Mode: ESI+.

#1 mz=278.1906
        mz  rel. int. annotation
   278.191        999 precursor
   260.130          9
   246.112         22
   234.011         14
   233.132        618 C18H17+ (loss of C2H7N)
   218.108         57
   207.116         14 C16H15+ (piece *C=C1c2ccccc2CCc2ccccc21)
   205.101         72 C16H13+ (piece *C=C1c2ccccc2CCc2ccccc21)
   193.102         22 C15H13+ (loss of C5H11N)
   191.085        160 C15H11+ (loss of C5H13N)
   179.085         27 C14H11+ (loss of C6H13N)
   178.078         16
   155.086         80  C12H11+
   149.987         13
   132.081         48
   129.070         24   C10H9+
   117.070        199    C9H9+
   105.070        209    C8H9+
    91.054        184 C7H7+ benzyl/tropylium
    84.080         53  C5H10N+
    81.070          9
Level 2: Amitriptyline | C20H23N | [M+H]+ | CN(C)CCC=C1c2ccccc2CCc2ccccc21. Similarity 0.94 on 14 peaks. It comes off at 11.1 min.

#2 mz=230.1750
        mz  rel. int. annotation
   210.040         75
   203.036         28
   198.149        999 C11H20NO2+ (loss of CH4O)
   184.037         25
   180.138         36
   176.024         42
   171.101         16
   170.154        367 C10H20NO+ (loss of C2H4O2)
   153.091        155 C9H13O2+ (loss of C3H11NO)
   135.080         98 C9H11O+ (loss of C3H13NO2)
   125.096         92  C8H13O+
   107.085         91   C8H11+
    97.101         17
    72.044         42  C3H6NO+
C12H24NO3+; most likely C12H23NO3 as [M+H]+. No structure assigned. It comes off at 11.1 min.

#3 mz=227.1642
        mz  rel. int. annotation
   212.083         11
   209.154        999 C13H21O2+ (loss of H2O)
   199.148         11
   199.112         33
   199.074         18
   185.096         27
   183.117         11
   181.102         13
   171.118         15
   171.081         18
   167.086         11
   157.102         14
   153.091         40
   147.081         15
   125.097         15
   121.102         15
   100.112         22
C13H23O3+; most likely C13H22O3 as [M+H]+. No structure assigned. It comes off at 11.2 min.
Chance of each structure for C13H22O3 [M+H]+: 5-heptyl-5-hydroxy-3,4-dimethylfuran-2-one, CCCCCCCC1(O)OC(=O)C(C)=C1C, p=0.19; 3-(1-Hydroxyoctyl)-5-methyl-2(5H)-furanone, CCCCCCCC(O)C1=CC(C)OC1=O, p=0.08; 2-hydroxy-3-nonyl-2H-furan-5-one, CCCCCCCCCC1=CC(=O)OC1O, p=0.05; not listed, p=0.68

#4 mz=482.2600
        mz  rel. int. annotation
   433.206         36
   403.201         33
   389.186         21
   324.167         15
   261.133        167 C12H21O6+
   217.107        667 C10H17O5+
   199.097         70 C10H15O4+
   187.097        904 C9H15O4+
   173.081        572 C8H13O4+
   161.081        337 C7H13O4+
   155.070        999 C8H11O3+
   147.066         26
   143.070        250 C7H11O3+
   129.055        501  C6H9O3+
   127.076         24
   125.874         19
   115.075        205 C6H11O2+
   111.044        227  C6H7O2+
   101.060         37
   100.950         15
    97.065         29
    89.060         24
    83.049         53   C5H7O+
    73.065         21
C21H40NO11+; most likely C21H36O11 as [M+NH4]+. No structure assigned. It comes off at 11.4 min.

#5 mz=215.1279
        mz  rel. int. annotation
   215.128        784 precursor
   197.119         19
   187.112         14
   179.107         27
   169.123         31
   159.118         14
   151.112         18
   147.066        442 C6H11O4+ (loss of C5H8)
   133.101         13
   129.055        999 C6H9O3+ (loss of C5H10O)
   111.044        236  C6H7O2+
   101.060        564  C5H9O2+
    83.049         84   C5H7O+
    69.070        306    C5H9+
    55.054         27
C11H19O4+; most likely C11H18O4 as [M+H]+. No structure assigned. It comes off at 11.6 min.
Chance of each structure for C11H18O4 [M+H]+: 3,3-dimethyl-1,5-dioxacycloundecane-6,11-dione, CC1(C)COC(=O)CCCCC(=O)OC1, p=0.09; 1,7-dioxacyclotridecane-8,13-dione, O=C1CCCCC(=O)OCCCCCO1, p=0.09; not listed, p=0.82

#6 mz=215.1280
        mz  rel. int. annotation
   215.128        786 precursor
   197.117         20
   187.112         14
   179.107         27
   169.123         32
   159.116         12
   151.112         19
   147.065        425 C6H11O4+ (loss of C5H8)
   133.101         14
   129.055        999 C6H9O3+ (loss of C5H10O)
   111.044        252  C6H7O2+
   101.060        588  C5H9O2+
    83.049         85   C5H7O+
    69.070        313    C5H9+
    55.054         26
C11H19O4+; most likely C11H18O4 as [M+H]+. No structure assigned. It comes off at 11.6 min.
Chance of each structure for C11H18O4 [M+H]+: 3,3-dimethyl-1,5-dioxacycloundecane-6,11-dione, CC1(C)COC(=O)CCCCC(=O)OC1, p=0.09; 1,7-dioxacyclotridecane-8,13-dione, O=C1CCCCC(=O)OCCCCCO1, p=0.09; not listed, p=0.82

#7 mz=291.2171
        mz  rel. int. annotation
   273.188         38
   273.151         54
   263.144         38
   245.155         75
   231.177         40
   231.138         76
   231.102         82
   227.143         45
   217.123         61
   213.128         60
   213.092         39
   203.143         41 C14H19O+ (loss of CH12O4)
   203.108         87
   203.071         42
   199.148         35
   189.091         39
   187.112         37
   185.132         56
   185.096         31
   175.112         39
   173.096         48
   171.117         51
   171.081         33
   161.097         34
   157.123        144 C9H17O2+
   157.102         45  C12H13+
   145.065         40
   135.081         34
   115.075        258 C6H11O2+
    99.080        211  C6H11O+
    97.065         90   C6H9O+
    81.070        179    C6H9+
    75.044         47  C3H7O2+
    69.070         45    C5H9+
    59.049        316   C3H7O+
    57.033        999   C3H5O+
C15H31O5+; most likely C15H30O5 as [M+H]+. No structure assigned. It comes off at 11.8 min.
Chance of each structure: C=CCOCC(C)OCC(C)OCC(C)OCC(C)O as [M+H]+, p=0.24; 2-[2-[2-(2-prop-2-enoxypropoxy)propoxy]propoxy]propan-1-ol, C=CCOC(C)COC(C)COC(C)COC(C)CO as [M+H]+, p=0.08; PPG (5), CC(O)COC(C)COC(C)COC(C)COC(C)CO as [M+H-H2O]+, p=0.04; not listed, p=0.64

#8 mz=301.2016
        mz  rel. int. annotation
   301.202        568 precursor
   215.128         84 C11H19O4+ (loss of C5H10O)
   197.118        106 C11H17O3+
   179.107         79
   169.123         25
   161.097         10
   151.112         38
   148.069         29
   147.066        646 C6H11O4+
   133.101         23
   130.058         45
   129.055        999  C6H9O3+
   123.117         14
   112.048         11
   111.044        266  C6H7O2+
   102.063         15
   101.060        366  C5H9O2+
    83.049         51   C5H7O+
    70.073         12
    69.070        272    C5H9+
    55.054         14
Ion formula C16H29O5+; adduct and structure open. It comes off at 11.8 min.

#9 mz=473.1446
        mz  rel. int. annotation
   473.143        146 precursor
   430.122         30
   429.119        440 C22H21O9+ (loss of C2H4O)
   386.096         57
   385.093        932 C20H17O8+ (loss of C4H8O2)
   360.080         32
   359.077        462 C18H15O8+
   343.082         30
   342.070         38
   341.066        690 C18H13O7+
   291.049         13
   290.046         10
   263.091         43 C14H15O5+
   237.075         19
   219.066         47 C12H11O4+
   194.053         22
   193.050        721 C10H9O4+
   177.055         20
   175.039        166 C10H7O3+
   150.027         25
   149.024        999  C8H5O3+
   133.029         36
   131.049         19
Ion formula C24H25O10+; adduct and structure open. Likely class: Carboxylic acids and derivatives. It comes off at 11.9 min.

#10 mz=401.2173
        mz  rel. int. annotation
   255.159         32
   217.085         11
   202.116         36
   201.112        586 C10H17O4+
   184.105         17
   183.102        291 C10H15O3+
   153.091         10
   148.069         32
   147.065        803 C6H11O4+
   130.058         36
   129.055        999  C6H9O3+
   112.048         10
   111.044        235  C6H7O2+
   101.060        300  C5H9O2+
    83.049         38
    73.065         18
    55.054         50    C4H7+
Ion formula C20H33O8+; adduct and structure open. It comes off at 12.0 min.

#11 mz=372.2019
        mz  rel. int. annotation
   340.176        122 C17H26NO6+ (loss of CH4O)
   322.164         16
   312.182         56
   254.102         22
   236.091         27
   230.139        999 C11H20NO4+
   229.144         35
   215.129         38
   212.128        365 C11H18NO3+
   208.096         19
   161.080         42 C7H13O4+
   147.065         34
   144.066        411 C6H10NO3+
   143.070         39
   129.055        164  C6H9O3+
   115.075         49 C6H11O2+
   111.044         43  C6H7O2+
    98.060        309  C5H8NO+
    69.070         21
Ion formula C18H30NO7+; adduct and structure open. Likely class: Carboxylic acids and derivatives. It comes off at 12.1 min.

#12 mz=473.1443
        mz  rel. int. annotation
   473.148         99 precursor
   429.118        441 C22H21O9+ (loss of C2H4O)
   385.092        999 C20H17O8+ (loss of C4H8O2)
   359.077        516 C18H15O8+
   341.066        728 C18H13O7+
   263.090         45
   237.075         24
   219.066         51 C12H11O4+
   196.133         23
   193.050        722 C10H9O4+
   187.111         21
   177.055         30
   175.039        122 C10H7O3+
   159.080         20
   149.024        978  C8H5O3+
   133.029         44  C8H5O2+
   131.049         30
Ion formula C24H25O10+; adduct and structure open. Likely class: Carboxylic acids and derivatives. It comes off at 12.2 min.

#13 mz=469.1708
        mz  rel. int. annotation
   407.140         36
   393.123         28
   349.182         20
   295.118        412 C15H19O6+
   255.086        269 C12H15O6+
   233.081         85 C13H13O4+
   207.065        115 C11H11O4+
   193.050        999 C10H9O4+
   189.055        338 C11H9O3+
   161.097         20
   157.050        164  C7H9O4+
   149.023        531  C8H5O3+
   143.034         47  C6H7O4+
   133.029         32
    99.008        143  C4H3O3+
    59.049         49   C3H7O+
Ion formula C22H29O11+; adduct and structure open. It comes off at 12.3 min.

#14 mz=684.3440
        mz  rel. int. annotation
   433.207        112 C20H33O10+
   389.181        113 C18H29O9+
   345.154         38
   261.133         86 C12H21O6+
   217.107        514 C10H17O5+
   199.097         46 C10H15O4+
   173.081        503 C8H13O4+
   155.070        999 C8H11O3+
   147.066         14
   129.055        101  C6H9O3+
   127.076         14
   111.044         84  C6H7O2+
   101.059         19
    89.060         14
    83.049         17
Ion formula C30H54NO16+; adduct and structure open. Likely class: Carboxylic acids and derivatives. It comes off at 12.3 min.

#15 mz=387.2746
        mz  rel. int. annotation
   295.227        380 C18H31O3+ (loss of C3H8O3)
   284.258        391
   277.216        716 C18H29O2+
   266.248        293
   203.128        345 C10H19O4+
   183.138        193 C11H19O2+
   165.128        275 C11H17O+
   151.112        144 C10H15O+
   149.133        111  C11H17+
   149.096        220 C10H13O+
   147.117        316  C11H15+
   141.128        226  C9H17O+
   139.112        999  C9H15O+
   135.117        214  C10H15+
   133.102        180  C10H13+
   131.086        148  C10H11+
   125.096        138  C8H13O+
   123.117        115   C9H15+
   121.101        979   C9H13+
   119.085        211   C9H11+
   113.096        718  C7H13O+
   109.101        277   C8H13+
   107.085        262   C8H11+
   105.070        148    C8H9+
    99.080        131  C6H11O+
    97.101        198   C7H13+
    97.065        213   C6H9O+
    95.085        763   C7H11+
    93.070        429    C7H9+
    85.101        621   C6H13+
    83.085        170   C6H11+
    83.049        120   C5H7O+
    81.070        454    C6H9+
    79.054        233    C6H7+
    69.070        225    C5H9+
    67.054        204    C5H7+
Ion formula C21H39O6+; adduct and structure open. It comes off at 12.3 min.

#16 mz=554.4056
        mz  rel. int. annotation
   554.406        401 precursor
   537.398        159
   536.395        576 C31H54NO6+ (loss of H2O)
   519.388        207
   518.385        734 C31H52NO5+ (loss of 2 H2O)
   501.377         80
   500.375        292 C31H50NO4+ (loss of 3 H2O)
   481.374         57
   480.369        224 C28H50NO5+ (loss of C3H6O2)
   463.363        117
   462.359        454 C28H48NO4+ (loss of C3H8O3)
   445.352         93
   444.348        379 C28H46NO3+
   426.339         86
   324.254         79 C19H34NO3+
   313.221        136
   312.218        999 C17H30NO4+
   294.207        342 C17H28NO3+
   284.222        189 C16H30NO3+
   282.207         57 C16H28NO3+
   266.212        167 C16H28NO2+
   240.160         89 C13H22NO3+
   239.184         57
   238.181        416 C14H24NO2+
   210.186         71 C13H24NO+
   210.149         60 C12H20NO2+
   198.150         79 C11H20NO2+
   196.133         64 C11H18NO2+
   195.139         65 C12H19O2+
   175.148         57  C13H19+
   156.102        709 C8H14NO2+
   147.117         83  C11H15+
   121.101         63   C9H13+
   110.096         60  C7H12N+
   102.055         61 C4H8NO2+
    95.086        139   C7H11+
Ion formula C31H56NO7+; adduct and structure open. It comes off at 12.5 min.

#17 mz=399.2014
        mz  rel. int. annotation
   381.174         13
   353.177         16
   339.163         25
   323.149        367 C17H23O6+ (loss of C3H8O2)
   323.115         54
   311.128         15
   283.081         63 C13H15O7+
   262.082         77
   260.120         15
   251.111         13
   247.097         14
   241.123         14
   234.087         29
   233.080         14
   207.066        699 C11H11O4+
   197.135         17
   193.051         44
   189.055        109 C11H9O3+
   167.033         21
   163.039        169  C9H7O3+
   149.024        999  C8H5O3+
   129.055         18
   117.091         42 C6H13O2+
   117.055         32
    59.049        389   C3H7O+
C20H31O8+; most likely C20H30O8 as [M+H]+. No structure assigned. Likely class: Benzene and substituted derivatives. It comes off at 12.5 min.
Chance of each structure for C20H30O8 [M+H]+: bis[2-(2-hydroxypropoxy)propyl] benzene-1,4-dicarboxylate, CC(O)COC(C)COC(=O)c1ccc(C(=O)OCC(C)OCC(C)O)cc1, p=0.21; CC(O)COCC(C)OC(=O)c1ccc(C(=O)OC(C)COCC(C)O)cc1, p=0.08; bis[3-(3-hydroxypropoxy)propyl] benzene-1,4-dicarboxylate, O=C(OCCCOCCCO)c1ccc(C(=O)OCCCOCCCO)cc1, p=0.06; bis[3-(3-hydroxypropoxy)propyl] benzene-1,3-dicarboxylate, O=C(OCCCOCCCO)c1cccc(C(=O)OCCCOCCCO)c1, p=0.05; not listed, p=0.60

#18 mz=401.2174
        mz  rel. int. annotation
   401.220         40 precursor
   273.170         61 C14H25O5+
   255.159         59 C14H23O4+
   201.112        999 C10H17O4+
   183.102        117 C10H15O3+
   165.091         33
   155.107         15
   147.065        326 C6H11O4+
   137.096         35
   129.055        650  C6H9O3+
   111.044        205  C6H7O2+
   109.101         14
   101.060        197  C5H9O2+
    83.049         50   C5H7O+
    55.054         27
Ion formula C20H33O8+; adduct and structure open. Likely class: Carboxylic acids and derivatives. It comes off at 12.6 min.

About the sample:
Source given for the study: environmental samples
Mass spectrometer: Q Exactive
Preparation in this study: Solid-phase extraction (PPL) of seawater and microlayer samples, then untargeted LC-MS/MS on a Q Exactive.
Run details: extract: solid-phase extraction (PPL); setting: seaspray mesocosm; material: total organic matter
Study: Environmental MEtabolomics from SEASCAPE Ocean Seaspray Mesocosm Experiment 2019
